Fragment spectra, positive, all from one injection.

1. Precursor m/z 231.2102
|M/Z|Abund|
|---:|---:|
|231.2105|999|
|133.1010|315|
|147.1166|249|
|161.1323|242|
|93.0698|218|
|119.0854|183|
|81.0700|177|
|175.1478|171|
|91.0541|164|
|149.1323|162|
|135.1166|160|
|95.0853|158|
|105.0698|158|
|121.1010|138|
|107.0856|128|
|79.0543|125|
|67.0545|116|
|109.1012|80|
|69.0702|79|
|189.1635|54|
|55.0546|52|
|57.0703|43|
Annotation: Composition C17H27+; not identified further. Retention 394 s.
Assigned peaks: m/z 55.0546 C4H7+ | m/z 57.0703 C4H9+ | m/z 67.0545 C5H7+ | m/z 69.0702 C5H9+ | m/z 79.0543 C6H7+ | m/z 81.0700 C6H9+ | m/z 91.0541 C7H7+ | m/z 93.0698 C7H9+ | m/z 95.0853 C7H11+ | m/z 105.0698 C8H9+ | m/z 107.0856 C8H11+ | m/z 109.1012 C8H13+ | m/z 119.0854 C9H11+ | m/z 121.1010 C9H13+ | m/z 133.1010 C10H13+ | m/z 135.1166 C10H15+ | m/z 147.1166 C11H15+ | m/z 149.1323 C11H17+ | m/z 161.1323 C12H17+ | m/z 175.1478 C13H19+ | m/z 189.1635 C14H21+ | m/z 231.2105 C17H27+ precursor

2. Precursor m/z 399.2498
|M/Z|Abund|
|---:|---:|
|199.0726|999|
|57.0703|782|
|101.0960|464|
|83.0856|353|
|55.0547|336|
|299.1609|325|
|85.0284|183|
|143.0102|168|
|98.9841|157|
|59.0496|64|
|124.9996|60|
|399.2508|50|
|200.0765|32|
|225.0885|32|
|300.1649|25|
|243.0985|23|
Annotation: Tri(butoxyethyl)phosphate, CCCCOCCOP(=O)(OCCOCCCC)OCCOCCCC; C18H39O7P, [M+H]+. No standard was run. Likely class: Organic phosphoric acids and derivatives. Retention 395 s.
Candidates for C18H39O7P [M+H]+, with the chance of each: Tri(butoxyethyl)phosphate, CCCCOCCOP(=O)(OCCOCCCC)OCCOCCCC 97% | something else 3%
Assigned peaks: m/z 55.0547 C4H7+ | m/z 57.0703 C4H9+ (*CCCC) | m/z 59.0496 C3H7O+ | m/z 83.0856 C6H11+ | m/z 85.0284 C4H5O2+ | m/z 98.9841 H4O4P+ | m/z 101.0960 C6H13O+ (*CCOCCCC) | m/z 124.9996 C2H6O4P+ | m/z 143.0102 C2H8O5P+ | m/z 199.0726 C6H16O5P+ | m/z 299.1609 C12H28O6P+ (*OP(=O)(OCCOCCCC)OCCOCCCC) | m/z 399.2508 C18H40O7P+ precursor

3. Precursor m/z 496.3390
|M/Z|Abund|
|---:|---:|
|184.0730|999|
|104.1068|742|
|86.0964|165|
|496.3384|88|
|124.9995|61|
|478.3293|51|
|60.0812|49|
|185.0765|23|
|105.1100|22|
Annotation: [M+H]+ of LPC 16:0, C24H50NO7P (rule-based lipid annotation). Retention 396 s.
Assigned peaks: m/z 60.0812 C3H10N+ | m/z 86.0964 C5H12N+ | m/z 104.1068 C5H14NO+ | m/z 124.9995 C2H6O4P+ | m/z 184.0730 C5H15NO4P+ | m/z 478.3293 C24H49NO6P+ | m/z 496.3384 C24H51NO7P+ precursor

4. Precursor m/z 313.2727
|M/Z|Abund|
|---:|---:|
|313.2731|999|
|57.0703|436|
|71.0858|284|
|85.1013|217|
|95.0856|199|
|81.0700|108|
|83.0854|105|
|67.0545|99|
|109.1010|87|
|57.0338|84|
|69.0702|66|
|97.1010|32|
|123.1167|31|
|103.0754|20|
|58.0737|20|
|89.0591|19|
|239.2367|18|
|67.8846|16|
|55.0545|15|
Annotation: Composition C19H37O3+; not identified further. Likely class: Glycerolipids. Retention 397 s.
Assigned peaks: m/z 57.0338 C3H5O+ | m/z 57.0703 C4H9+ | m/z 67.0545 C5H7+ | m/z 69.0702 C5H9+ | m/z 71.0858 C5H11+ | m/z 81.0700 C6H9+ | m/z 83.0854 C6H11+ | m/z 85.1013 C6H13+ | m/z 95.0856 C7H11+ | m/z 97.1010 C7H13+ | m/z 103.0754 C5H11O2+ | m/z 109.1010 C8H13+ | m/z 123.1167 C9H15+ | m/z 239.2367 C16H31O+ | m/z 313.2731 C19H37O3+ precursor

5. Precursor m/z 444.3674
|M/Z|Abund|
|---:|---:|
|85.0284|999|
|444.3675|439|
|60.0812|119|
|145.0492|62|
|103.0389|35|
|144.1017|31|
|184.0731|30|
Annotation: Lipid: CAR 18:0;O (C25H49NO5, [M+H]+). Retention 397 s.
Assigned peaks: m/z 60.0812 C3H10N+ | m/z 85.0284 C4H5O2+ | m/z 145.0492 C6H9O4+ | m/z 444.3675 C25H50NO5+ precursor

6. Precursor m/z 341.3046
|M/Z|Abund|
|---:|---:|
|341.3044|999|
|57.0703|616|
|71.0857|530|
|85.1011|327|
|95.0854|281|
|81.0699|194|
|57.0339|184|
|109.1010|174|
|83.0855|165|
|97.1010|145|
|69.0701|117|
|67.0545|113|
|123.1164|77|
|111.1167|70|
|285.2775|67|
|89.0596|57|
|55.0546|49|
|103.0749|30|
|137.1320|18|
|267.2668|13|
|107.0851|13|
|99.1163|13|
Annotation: Composition C21H41O3+; not identified further. Likely class: Glycerolipids. Retention 400 s.
Assigned peaks: m/z 55.0546 C4H7+ | m/z 57.0339 C3H5O+ | m/z 57.0703 C4H9+ | m/z 67.0545 C5H7+ | m/z 69.0701 C5H9+ | m/z 71.0857 C5H11+ | m/z 81.0699 C6H9+ | m/z 83.0855 C6H11+ | m/z 85.1011 C6H13+ | m/z 95.0854 C7H11+ | m/z 97.1010 C7H13+ | m/z 103.0749 C5H11O2+ | m/z 109.1010 C8H13+ | m/z 111.1167 C8H15+ | m/z 123.1164 C9H15+ | m/z 285.2775 C18H37O2+ | m/z 341.3044 C21H41O3+ precursor

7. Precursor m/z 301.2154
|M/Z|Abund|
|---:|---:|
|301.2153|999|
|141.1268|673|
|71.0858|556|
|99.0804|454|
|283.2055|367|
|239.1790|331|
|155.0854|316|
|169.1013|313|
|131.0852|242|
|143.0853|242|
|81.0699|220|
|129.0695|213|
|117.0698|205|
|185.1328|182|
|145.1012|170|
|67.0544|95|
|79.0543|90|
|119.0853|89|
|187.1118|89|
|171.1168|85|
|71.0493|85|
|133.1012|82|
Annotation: Composition C20H29O2+; not identified further. Retention 401 s.
Assigned peaks: m/z 67.0544 C5H7+ | m/z 71.0493 C4H7O+ | m/z 71.0858 C5H11+ | m/z 79.0543 C6H7+ | m/z 81.0699 C6H9+ | m/z 99.0804 C6H11O+ | m/z 117.0698 C9H9+ | m/z 119.0853 C9H11+ | m/z 129.0695 C10H9+ | m/z 131.0852 C10H11+ | m/z 133.1012 C10H13+ | m/z 141.1268 C9H17O+ | m/z 143.0853 C11H11+ | m/z 145.1012 C11H13+ | m/z 155.0854 C12H11+ | m/z 169.1013 C13H13+ | m/z 171.1168 C13H15+ | m/z 185.1328 C14H17+ | m/z 187.1118 C13H15O+ | m/z 239.1790 C18H23+ | m/z 283.2055 C20H27O+ | m/z 301.2153 C20H29O2+ precursor

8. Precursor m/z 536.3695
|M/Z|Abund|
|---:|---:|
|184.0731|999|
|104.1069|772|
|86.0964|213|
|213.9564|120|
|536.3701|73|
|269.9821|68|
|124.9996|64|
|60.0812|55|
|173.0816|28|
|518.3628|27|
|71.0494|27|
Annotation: Lipid: LPC 19:1 (C27H54NO7P, [M+H]+). Retention 402 s.
Assigned peaks: m/z 60.0812 C3H10N+ | m/z 86.0964 C5H12N+ | m/z 104.1069 C5H14NO+ | m/z 124.9996 C2H6O4P+ | m/z 184.0731 C5H15NO4P+ | m/z 536.3701 C27H55NO7P+ precursor

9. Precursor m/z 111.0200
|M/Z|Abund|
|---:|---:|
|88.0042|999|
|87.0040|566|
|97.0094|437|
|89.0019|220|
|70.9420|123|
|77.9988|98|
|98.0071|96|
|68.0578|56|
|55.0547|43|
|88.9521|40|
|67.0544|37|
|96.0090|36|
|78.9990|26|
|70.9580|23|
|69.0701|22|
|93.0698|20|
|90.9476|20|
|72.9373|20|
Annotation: Not annotated. Retention 403 s.

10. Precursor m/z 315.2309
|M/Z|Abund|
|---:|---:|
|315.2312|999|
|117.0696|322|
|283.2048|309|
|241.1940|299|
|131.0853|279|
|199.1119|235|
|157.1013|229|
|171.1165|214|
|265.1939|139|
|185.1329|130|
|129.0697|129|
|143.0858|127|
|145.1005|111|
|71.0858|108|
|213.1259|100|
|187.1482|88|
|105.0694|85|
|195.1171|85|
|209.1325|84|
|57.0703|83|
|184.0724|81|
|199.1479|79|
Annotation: Composition C21H31O2+; not identified further. Retention 404 s.
Assigned peaks: m/z 57.0703 C4H9+ | m/z 71.0858 C5H11+ | m/z 105.0694 C8H9+ | m/z 117.0696 C9H9+ | m/z 129.0697 C10H9+ | m/z 131.0853 C10H11+ | m/z 143.0858 C11H11+ | m/z 145.1005 C11H13+ | m/z 157.1013 C12H13+ | m/z 171.1165 C13H15+ | m/z 185.1329 C14H17+ | m/z 187.1482 C14H19+ | m/z 199.1119 C14H15O+ | m/z 199.1479 C15H19+ | m/z 241.1940 C18H25+ | m/z 265.1939 C20H25+ | m/z 283.2048 C20H27O+ | m/z 315.2312 C21H31O2+ precursor

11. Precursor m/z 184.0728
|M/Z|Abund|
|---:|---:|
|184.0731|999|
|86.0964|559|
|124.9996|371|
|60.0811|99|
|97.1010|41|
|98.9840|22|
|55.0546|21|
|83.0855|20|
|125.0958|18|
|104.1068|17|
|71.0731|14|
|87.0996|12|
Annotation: Composition C5H15NO4P+; not identified further. Likely class: Organonitrogen compounds. Retention 404 s.
Assigned peaks: m/z 60.0811 C3H10N+ | m/z 86.0964 C5H12N+ | m/z 124.9996 C2H6O4P+ | m/z 184.0731 C5H15NO4P+ precursor

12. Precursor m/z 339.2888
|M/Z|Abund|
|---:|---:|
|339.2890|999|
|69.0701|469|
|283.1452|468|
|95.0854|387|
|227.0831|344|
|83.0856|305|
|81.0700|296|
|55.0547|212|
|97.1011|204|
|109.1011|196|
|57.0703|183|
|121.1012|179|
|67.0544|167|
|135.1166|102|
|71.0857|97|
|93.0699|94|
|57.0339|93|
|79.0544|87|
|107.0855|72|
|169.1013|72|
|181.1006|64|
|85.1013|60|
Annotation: Composition C21H39O3+; not identified further. Likely class: Glycerolipids. Retention 406 s.
Assigned peaks: m/z 55.0547 C4H7+ | m/z 57.0339 C3H5O+ | m/z 57.0703 C4H9+ | m/z 67.0544 C5H7+ | m/z 69.0701 C5H9+ | m/z 71.0857 C5H11+ | m/z 79.0544 C6H7+ | m/z 81.0700 C6H9+ | m/z 83.0856 C6H11+ | m/z 85.1013 C6H13+ | m/z 93.0699 C7H9+ | m/z 95.0854 C7H11+ | m/z 97.1011 C7H13+ | m/z 107.0855 C8H11+ | m/z 109.1011 C8H13+ | m/z 121.1012 C9H13+ | m/z 135.1166 C10H15+ | m/z 339.2890 C21H39O3+ precursor

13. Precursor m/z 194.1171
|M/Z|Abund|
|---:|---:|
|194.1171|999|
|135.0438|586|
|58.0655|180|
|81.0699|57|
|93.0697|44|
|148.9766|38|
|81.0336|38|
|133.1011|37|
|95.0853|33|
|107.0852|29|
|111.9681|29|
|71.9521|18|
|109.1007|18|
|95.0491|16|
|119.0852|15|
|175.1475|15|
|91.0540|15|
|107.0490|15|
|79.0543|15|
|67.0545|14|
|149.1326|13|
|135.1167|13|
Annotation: Composition C11H16NO2+; not identified further. Retention 406 s.
Candidates for C11H16NO2 [M]+, with the chance of each: (4-carboxyphenyl)methyl-trimethylazanium, C[N+](C)(C)Cc1ccc(C(=O)O)cc1 30% | something else 70%
Assigned peaks: m/z 58.0655 C3H8N+ | m/z 81.0336 C5H5O+ | m/z 81.0699 C6H9+ | m/z 93.0697 C7H9+ | m/z 95.0853 C7H11+ | m/z 107.0852 C8H11+ | m/z 133.1011 C10H13+ | m/z 135.0438 C8H7O2+ | m/z 194.1171 C11H16NO2+ precursor

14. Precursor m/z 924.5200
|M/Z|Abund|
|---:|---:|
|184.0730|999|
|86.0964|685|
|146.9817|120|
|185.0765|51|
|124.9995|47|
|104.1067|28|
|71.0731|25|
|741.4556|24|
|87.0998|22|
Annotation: Not annotated. Retention 407 s.

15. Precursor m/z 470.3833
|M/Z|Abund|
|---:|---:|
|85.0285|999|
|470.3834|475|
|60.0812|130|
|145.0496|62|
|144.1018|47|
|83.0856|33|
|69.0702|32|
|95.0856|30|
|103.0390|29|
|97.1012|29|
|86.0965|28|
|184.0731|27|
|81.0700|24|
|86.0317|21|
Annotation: Lipid: CAR 20:1;O (C27H51NO5, [M+H]+). Retention 408 s.
Assigned peaks: m/z 60.0812 C3H10N+ | m/z 85.0285 C4H5O2+ | m/z 144.1018 C7H14NO2+ | m/z 145.0496 C6H9O4+ | m/z 470.3834 C27H52NO5+ precursor

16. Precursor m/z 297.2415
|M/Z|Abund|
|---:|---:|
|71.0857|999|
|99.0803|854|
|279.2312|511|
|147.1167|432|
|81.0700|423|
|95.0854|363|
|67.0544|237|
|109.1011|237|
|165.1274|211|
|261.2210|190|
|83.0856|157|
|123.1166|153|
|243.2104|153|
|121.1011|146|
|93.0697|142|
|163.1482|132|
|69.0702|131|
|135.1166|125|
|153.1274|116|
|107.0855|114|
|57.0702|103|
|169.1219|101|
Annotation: Composition C18H33O3+; not identified further. Retention 409 s.
Assigned peaks: m/z 57.0702 C4H9+ | m/z 67.0544 C5H7+ | m/z 69.0702 C5H9+ | m/z 71.0857 C5H11+ | m/z 81.0700 C6H9+ | m/z 83.0856 C6H11+ | m/z 93.0697 C7H9+ | m/z 95.0854 C7H11+ | m/z 99.0803 C6H11O+ | m/z 107.0855 C8H11+ | m/z 109.1011 C8H13+ | m/z 121.1011 C9H13+ | m/z 123.1166 C9H15+ | m/z 135.1166 C10H15+ | m/z 147.1167 C11H15+ | m/z 153.1274 C10H17O+ | m/z 163.1482 C12H19+ | m/z 165.1274 C11H17O+ | m/z 169.1219 C10H17O2+ | m/z 243.2104 C18H27+ | m/z 261.2210 C18H29O+ | m/z 279.2312 C18H31O2+

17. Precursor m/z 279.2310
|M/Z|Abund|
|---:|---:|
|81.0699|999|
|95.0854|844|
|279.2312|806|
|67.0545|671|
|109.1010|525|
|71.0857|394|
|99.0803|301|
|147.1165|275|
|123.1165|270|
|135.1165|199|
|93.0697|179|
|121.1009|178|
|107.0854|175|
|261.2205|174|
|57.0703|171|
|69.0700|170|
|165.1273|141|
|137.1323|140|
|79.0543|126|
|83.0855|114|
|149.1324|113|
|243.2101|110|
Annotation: Composition C18H31O2+; not identified further. Likely class: Fatty Acyls. Retention 410 s.
Assigned peaks: m/z 57.0703 C4H9+ | m/z 67.0545 C5H7+ | m/z 69.0700 C5H9+ | m/z 71.0857 C5H11+ | m/z 79.0543 C6H7+ | m/z 81.0699 C6H9+ | m/z 83.0855 C6H11+ | m/z 93.0697 C7H9+ | m/z 95.0854 C7H11+ | m/z 99.0803 C6H11O+ | m/z 107.0854 C8H11+ | m/z 109.1010 C8H13+ | m/z 121.1009 C9H13+ | m/z 123.1165 C9H15+ | m/z 135.1165 C10H15+ | m/z 137.1323 C10H17+ | m/z 147.1165 C11H15+ | m/z 149.1324 C11H17+ | m/z 165.1273 C11H17O+ | m/z 243.2101 C18H27+ | m/z 261.2205 C18H29O+ | m/z 279.2312 C18H31O2+ precursor

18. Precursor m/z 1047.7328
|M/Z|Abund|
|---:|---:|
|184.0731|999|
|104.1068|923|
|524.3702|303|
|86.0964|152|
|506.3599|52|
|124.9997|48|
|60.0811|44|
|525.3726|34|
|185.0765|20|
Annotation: Composition C52H109N2O14P2+; not identified further. Likely class: Glycerophospholipids. Retention 412 s.
Assigned peaks: m/z 60.0811 C3H10N+ | m/z 86.0964 C5H12N+ | m/z 104.1068 C5H14NO+ | m/z 124.9997 C2H6O4P+ | m/z 184.0731 C5H15NO4P+ | m/z 506.3599 C26H53NO6P+

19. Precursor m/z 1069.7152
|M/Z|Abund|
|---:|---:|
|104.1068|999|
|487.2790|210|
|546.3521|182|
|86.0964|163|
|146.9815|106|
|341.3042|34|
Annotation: Composition C52H108N2NaO14P2+; not identified further. Likely class: Glycerophospholipids. Retention 412 s.
Assigned peaks: m/z 86.0964 C5H12N+ | m/z 104.1068 C5H14NO+ | m/z 146.9815 C2H5NaO4P+

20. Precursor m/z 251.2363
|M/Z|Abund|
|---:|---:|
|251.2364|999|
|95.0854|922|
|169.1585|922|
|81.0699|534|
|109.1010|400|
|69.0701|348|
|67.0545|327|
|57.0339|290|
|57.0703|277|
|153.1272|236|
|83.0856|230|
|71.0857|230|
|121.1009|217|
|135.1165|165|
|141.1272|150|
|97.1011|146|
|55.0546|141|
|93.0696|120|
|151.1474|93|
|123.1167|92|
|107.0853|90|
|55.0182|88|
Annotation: Composition C17H31O+; not identified further. Likely class: Organooxygen compounds. Retention 413 s.
Assigned peaks: m/z 55.0182 C3H3O+ | m/z 55.0546 C4H7+ | m/z 57.0339 C3H5O+ | m/z 57.0703 C4H9+ | m/z 67.0545 C5H7+ | m/z 69.0701 C5H9+ | m/z 71.0857 C5H11+ | m/z 81.0699 C6H9+ | m/z 83.0856 C6H11+ | m/z 93.0696 C7H9+ | m/z 95.0854 C7H11+ | m/z 97.1011 C7H13+ | m/z 107.0853 C8H11+ | m/z 109.1010 C8H13+ | m/z 121.1009 C9H13+ | m/z 123.1167 C9H15+ | m/z 135.1165 C10H15+ | m/z 141.1272 C9H17O+ | m/z 151.1474 C11H19+ | m/z 153.1272 C10H17O+ | m/z 169.1585 C11H21O+ | m/z 251.2364 C17H31O+ precursor

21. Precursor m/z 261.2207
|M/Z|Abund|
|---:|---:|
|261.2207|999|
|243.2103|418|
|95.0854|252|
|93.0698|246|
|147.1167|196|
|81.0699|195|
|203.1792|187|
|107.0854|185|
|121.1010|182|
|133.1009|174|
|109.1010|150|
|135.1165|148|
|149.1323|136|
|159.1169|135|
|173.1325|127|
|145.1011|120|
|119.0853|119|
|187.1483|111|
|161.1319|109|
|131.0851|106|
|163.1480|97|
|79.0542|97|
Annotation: Composition C18H29O+; not identified further. Likely class: Fatty Acyls. Retention 413 s.
Assigned peaks: m/z 79.0542 C6H7+ | m/z 81.0699 C6H9+ | m/z 93.0698 C7H9+ | m/z 95.0854 C7H11+ | m/z 107.0854 C8H11+ | m/z 109.1010 C8H13+ | m/z 119.0853 C9H11+ | m/z 121.1010 C9H13+ | m/z 131.0851 C10H11+ | m/z 133.1009 C10H13+ | m/z 135.1165 C10H15+ | m/z 145.1011 C11H13+ | m/z 147.1167 C11H15+ | m/z 149.1323 C11H17+ | m/z 159.1169 C12H15+ | m/z 161.1319 C12H17+ | m/z 163.1480 C12H19+ | m/z 173.1325 C13H17+ | m/z 187.1483 C14H19+ | m/z 203.1792 C15H23+ | m/z 243.2103 C18H27+ | m/z 261.2207 C18H29O+ precursor

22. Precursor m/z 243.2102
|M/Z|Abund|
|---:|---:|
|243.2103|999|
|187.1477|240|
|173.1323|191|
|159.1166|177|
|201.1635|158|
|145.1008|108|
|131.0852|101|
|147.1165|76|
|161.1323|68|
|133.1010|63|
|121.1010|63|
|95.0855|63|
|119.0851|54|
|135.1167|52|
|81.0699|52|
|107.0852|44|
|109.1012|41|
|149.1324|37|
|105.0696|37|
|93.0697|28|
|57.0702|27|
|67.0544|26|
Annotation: Composition C18H27+; not identified further. Retention 414 s.
Assigned peaks: m/z 57.0702 C4H9+ | m/z 67.0544 C5H7+ | m/z 81.0699 C6H9+ | m/z 93.0697 C7H9+ | m/z 95.0855 C7H11+ | m/z 105.0696 C8H9+ | m/z 107.0852 C8H11+ | m/z 109.1012 C8H13+ | m/z 119.0851 C9H11+ | m/z 121.1010 C9H13+ | m/z 131.0852 C10H11+ | m/z 133.1010 C10H13+ | m/z 135.1167 C10H15+ | m/z 145.1008 C11H13+ | m/z 147.1165 C11H15+ | m/z 149.1324 C11H17+ | m/z 159.1166 C12H15+ | m/z 161.1323 C12H17+ | m/z 173.1323 C13H17+ | m/z 187.1477 C14H19+ | m/z 201.1635 C15H21+ | m/z 243.2103 C18H27+ precursor

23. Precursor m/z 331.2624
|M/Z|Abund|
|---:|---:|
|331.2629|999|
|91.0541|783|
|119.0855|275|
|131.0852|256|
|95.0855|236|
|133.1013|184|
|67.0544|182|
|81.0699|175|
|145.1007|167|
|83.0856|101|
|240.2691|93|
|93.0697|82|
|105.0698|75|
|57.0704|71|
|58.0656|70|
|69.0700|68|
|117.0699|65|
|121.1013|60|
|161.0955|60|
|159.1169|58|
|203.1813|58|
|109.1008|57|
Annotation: Composition C22H35O2+; not identified further. Retention 416 s.
Assigned peaks: m/z 57.0704 C4H9+ | m/z 67.0544 C5H7+ | m/z 69.0700 C5H9+ | m/z 81.0699 C6H9+ | m/z 83.0856 C6H11+ | m/z 91.0541 C7H7+ | m/z 93.0697 C7H9+ | m/z 95.0855 C7H11+ | m/z 105.0698 C8H9+ | m/z 109.1008 C8H13+ | m/z 117.0699 C9H9+ | m/z 119.0855 C9H11+ | m/z 121.1013 C9H13+ | m/z 131.0852 C10H11+ | m/z 133.1013 C10H13+ | m/z 145.1007 C11H13+ | m/z 159.1169 C12H15+ | m/z 161.0955 C11H13O+ | m/z 331.2629 C22H35O2+ precursor

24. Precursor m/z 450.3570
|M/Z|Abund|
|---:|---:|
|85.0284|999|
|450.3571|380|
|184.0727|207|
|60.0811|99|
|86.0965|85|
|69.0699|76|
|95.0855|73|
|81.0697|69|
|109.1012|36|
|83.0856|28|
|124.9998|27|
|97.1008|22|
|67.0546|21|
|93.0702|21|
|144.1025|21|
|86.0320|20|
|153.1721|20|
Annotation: Composition C27H48NO4+; not identified further. Likely class: Fatty Acyls. Retention 417 s.
Assigned peaks: m/z 60.0811 C3H10N+ | m/z 69.0699 C5H9+ | m/z 81.0697 C6H9+ | m/z 85.0284 C4H5O2+ | m/z 86.0965 C5H12N+ | m/z 95.0855 C7H11+ | m/z 184.0727 C9H12O4+• | m/z 450.3571 C27H48NO4+ precursor

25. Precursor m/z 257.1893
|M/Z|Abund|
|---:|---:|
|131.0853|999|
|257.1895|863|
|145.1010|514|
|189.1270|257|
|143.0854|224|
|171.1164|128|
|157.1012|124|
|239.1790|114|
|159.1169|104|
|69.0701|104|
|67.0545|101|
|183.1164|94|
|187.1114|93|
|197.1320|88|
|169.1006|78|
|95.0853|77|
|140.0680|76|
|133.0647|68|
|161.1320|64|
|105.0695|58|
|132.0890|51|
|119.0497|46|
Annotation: Composition C18H25O+; not identified further. Retention 419 s.
Assigned peaks: m/z 67.0545 C5H7+ | m/z 69.0701 C5H9+ | m/z 95.0853 C7H11+ | m/z 105.0695 C8H9+ | m/z 119.0497 C8H7O+ | m/z 131.0853 C10H11+ | m/z 133.0647 C9H9O+ | m/z 143.0854 C11H11+ | m/z 145.1010 C11H13+ | m/z 157.1012 C12H13+ | m/z 159.1169 C12H15+ | m/z 161.1320 C12H17+ | m/z 169.1006 C13H13+ | m/z 171.1164 C13H15+ | m/z 183.1164 C14H15+ | m/z 187.1114 C13H15O+ | m/z 189.1270 C13H17O+ | m/z 197.1320 C15H17+ | m/z 239.1790 C18H23+ | m/z 257.1895 C18H25O+ precursor

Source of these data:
Source: Mus musculus
Instrument: Q Exactive
Preparation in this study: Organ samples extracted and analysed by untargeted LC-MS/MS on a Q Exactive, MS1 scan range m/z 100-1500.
This injection: material: heart; sex: female
Study: ABX 3D Mouse Plates 22-28
